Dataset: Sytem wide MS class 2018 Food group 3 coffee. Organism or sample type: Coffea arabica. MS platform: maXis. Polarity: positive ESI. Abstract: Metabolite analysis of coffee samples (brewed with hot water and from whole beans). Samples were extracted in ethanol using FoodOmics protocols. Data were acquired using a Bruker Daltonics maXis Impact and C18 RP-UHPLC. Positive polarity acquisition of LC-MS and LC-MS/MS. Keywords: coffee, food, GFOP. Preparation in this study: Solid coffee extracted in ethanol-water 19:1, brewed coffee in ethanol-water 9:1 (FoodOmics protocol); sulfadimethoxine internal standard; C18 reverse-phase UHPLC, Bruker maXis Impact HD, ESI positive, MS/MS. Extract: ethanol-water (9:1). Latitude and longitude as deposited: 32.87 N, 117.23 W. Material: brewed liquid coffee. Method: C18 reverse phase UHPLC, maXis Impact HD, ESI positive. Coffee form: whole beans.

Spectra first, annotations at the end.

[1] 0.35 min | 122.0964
peakList = [(80.049,3),(92.050,28,"C6H6N+ loss of C2H6"),(106.066,11,"C7H8N+ loss of CH4"),(107.073,100,"C7H9N+•"),(108.078,10),(122.098,18,"C8H12N+ precursor")]
[2] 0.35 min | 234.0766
peakList = [(108.045,100,"C6H6NO+"),(109.053,33,"C6H7NO+•"),(111.043,20,"C6H7O2+"),(136.039,17,"C7H6NO2+ loss of C5H6O2"),(160.076,67,"C10H10NO+ loss of C2H2O3"),(178.075,18),(188.070,98,"C11H10NO2+ loss of CH2O2"),(190.081,20),(206.084,19),(234.075,17,"C12H12NO4+ precursor")]
[3] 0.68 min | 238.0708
peakList = [(118.066,20),(135.045,29,"C8H7O2+"),(136.039,17,"C7H6NO2+"),(146.061,23,"C9H8NO+ loss of C2H4O4"),(147.044,22,"C9H7O2+ loss of C2H5NO3"),(163.039,46),(164.070,100,"C9H10NO2+ loss of C2H2O3"),(174.055,23,"C10H8NO2+ loss of CH2O2 + H2O"),(192.066,95,"C10H10NO3+ loss of CH2O2"),(192.103,26)]
[4] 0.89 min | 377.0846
peakList = [(117.035,9),(135.044,22,"C8H7O2+"),(145.028,17,"C9H5O2+"),(163.040,100),(164.043,14),(185.021,12,"C9H6NaO3+"),(197.042,11,"C7H10NaO5+"),(215.051,34),(255.016,11),(377.086,18,"C16H18NaO9+ precursor")]
[5] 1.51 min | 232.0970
peakList = [(138.055,7,"C7H8NO2+ loss of C6H6O"),(144.080,9,"C10H10N+ loss of C3H4O3"),(151.063,16,"C8H9NO2+•"),(175.063,5,"C10H9NO2+•"),(186.089,4),(188.071,28,"C11H10NO2+ loss of C2H4O"),(188.107,4,"C12H14NO+ loss of CO2"),(204.101,6,"C12H14NO2+ loss of CO"),(216.066,6,"C12H10NO3+ loss of CH4"),(232.096,100,"C13H14NO3+ precursor")]
[6] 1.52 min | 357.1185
peakList = [(89.038,3),(117.033,8,"C8H5O+"),(123.044,14,"C7H7O2+"),(135.044,18,"C8H7O2+"),(136.050,2),(145.028,14,"C9H5O2+"),(163.039,100),(164.043,8),(165.054,16,"C9H9O3+"),(166.058,2)]
[7] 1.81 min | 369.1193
peakList = [(117.034,9,"C8H5O+"),(134.035,3),(145.028,67,"C9H5O2+"),(146.032,5),(149.058,13),(163.040,6),(177.054,100,"C10H9O3+"),(178.058,9),(195.066,4),(351.106,2)]
[8] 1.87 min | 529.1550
peakList = [(89.038,4),(111.042,4,"C4H6F3+"),(135.045,10),(145.030,13),(163.039,100),(164.042,14),(337.088,5),(339.113,3),(526.213,9)]
[9] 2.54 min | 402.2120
peakList = [(102.091,9,"C5H12NO+"),(123.116,19,"C9H15+"),(145.049,47,"C6H9O4+"),(146.053,5),(162.076,5,"C6H12NO4+"),(163.038,6),(202.107,100,"C9H16NO4+"),(203.111,8),(228.122,8),(402.211,16,"C19H32NO8+ precursor")]
[10] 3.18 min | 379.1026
peakList = [(111.044,8,"C6H7O2+"),(117.030,4),(135.044,17,"C8H7O2+"),(139.040,7,"C7H7O3+"),(145.029,17,"C9H5O2+"),(163.039,100),(164.043,5),(189.054,9,"C11H9O3+"),(195.089,5),(199.061,9,"C9H11O5+")]
[11] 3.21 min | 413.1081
peakList = [(117.034,4),(135.044,12,"C8H7O2+"),(145.028,20,"C9H5O2+"),(147.044,7,"C9H7O2+"),(150.053,5),(163.039,100),(164.042,17),(195.084,6),(250.111,3),(411.188,6)]
[12] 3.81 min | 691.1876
peakList = [(135.042,8),(145.027,5),(156.076,8),(159.092,7),(163.039,100),(164.042,16),(247.109,5),(313.076,4,"C10H17O11+"),(688.232,6),(689.250,7)]
[13] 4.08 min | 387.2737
peakList = [(178.120,20,"C9H17NNaO+"),(179.122,2),(196.130,2),(205.131,100,"C10H18N2NaO+"),(206.135,12),(207.137,1),(223.140,2)]
[14] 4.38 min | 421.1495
peakList = [(111.044,2),(117.033,4),(135.045,16,"C8H7O2+"),(139.039,4),(145.028,10,"C9H5O2+"),(163.039,100),(164.045,7),(241.104,13),(319.084,3)]
[15] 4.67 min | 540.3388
peakList = [(86.097,100,"C5H12N+"),(183.077,12,"C8H11N2O3+"),(191.071,13,"C11H11O3+"),(199.181,25,"C11H23N2O+"),(245.185,32,"C12H25N2O3+"),(268.166,26,"C13H22N3O3+"),(296.161,47,"C14H22N3O4+"),(297.163,13),(381.251,19,"C19H33N4O4+"),(409.244,25,"C20H33N4O5+")]
[16] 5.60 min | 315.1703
peakList = [(103.054,4),(137.071,8,"C7H9N2O+"),(138.079,24,"C7H10N2O+•"),(151.088,5),(165.102,4),(166.111,4),(167.118,100,"C9H15N2O+"),(168.119,6),(271.181,8,"C17H23N2O+ loss of CO2"),(315.170,15,"C18H23N2O3+ precursor")]

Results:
1 (122.0964): Ion C8H12N+, likely [M+H]+ of C8H11N; structure open.
2 (234.0766): Composition C12H12NO4+; not identified further. Estimated probability 0.99.
3 (238.0708): Ion C11H12NO5+, likely [M+H]+ of C11H11NO5; structure open.
4 (377.0846): Composition C16H18NaO9+; not identified further.
5 (232.0970): Composition C13H14NO3+; not identified further. Estimated probability 0.99.
6 (357.1185): Ion C16H21O9+, likely [M+H]+ of C16H20O9; structure open. Estimated probability 0.99.
7 (369.1193): [M+H]+ of 4-Feruloylquinic acid (C17H20O9); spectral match. COc1cc(C=CC(=O)OC2C(O)CC(O)(C(=O)O)CC2O)ccc1O Could also be 3-O-Feruloylquinic acid (COc1cc(C=CC(=O)OC2CC(O)(C(=O)O)CC(O)C2O)ccc1O). (Organooxygen compounds)
8 (529.1550): Level 4: C23H20F3N8O4+.
9 (402.2120): Ion C19H32NO8+, likely [M+H]+ of C19H31NO8; structure open. Class: Carboxylic acids and derivatives.
Structure candidates for C19H31NO8 [M+H]+, most likely first: CC1(C)CC(OC(=O)CCC(=O)O)CC(C)(C)N1CCOC(=O)CCC(=O)O (in silico), p=22%; something else, p=78%
10 (379.1026): Composition C18H19O9+; not identified further. Estimated probability 0.99.
Structure candidates for C18H20O10 [M+H-H2O]+, most likely first: CC(=O)OC1C(O)CC(O)(C(=O)O)CC1OC(=O)C=Cc1ccc(O)c(O)c1, p=14%; CC(=O)OC1CC(O)(C(=O)O)CC(OC(=O)C=Cc2ccc(O)c(O)c2)C1O, p=11%; something else, p=75%
11 (413.1081): Ion C18H21O11+, likely [M+H]+ of C18H20O11; structure open. Estimated probability 0.93.
12 (691.1876): Ion C32H35O17+, likely [M+H]+ of C32H34O17; structure open. Estimated probability 0.92.
Structure candidates for C32H34O17 [M+H]+, most likely first: O=C(C=Cc1ccc(O)c(O)c1)OC1CC(O)(C(=O)OC2(C(=O)O)CC(O)C(O)C(OC(=O)C=Cc3ccc(O)c(O)c3)C2)CC(O)C1O, p=18%; something else, p=82%
13 (387.2737): Composition C20H36N4NaO2+; not identified further.
14 (421.1495): Composition C21H25O9+; not identified further. Estimated probability 0.99.
15 (540.3388): Ion C26H46N5O7+, likely [M+H]+ of C26H45N5O7; structure open. Class: Polypeptides.
16 (315.1703): Best ion formula, uncertain: C18H23N2O3+.
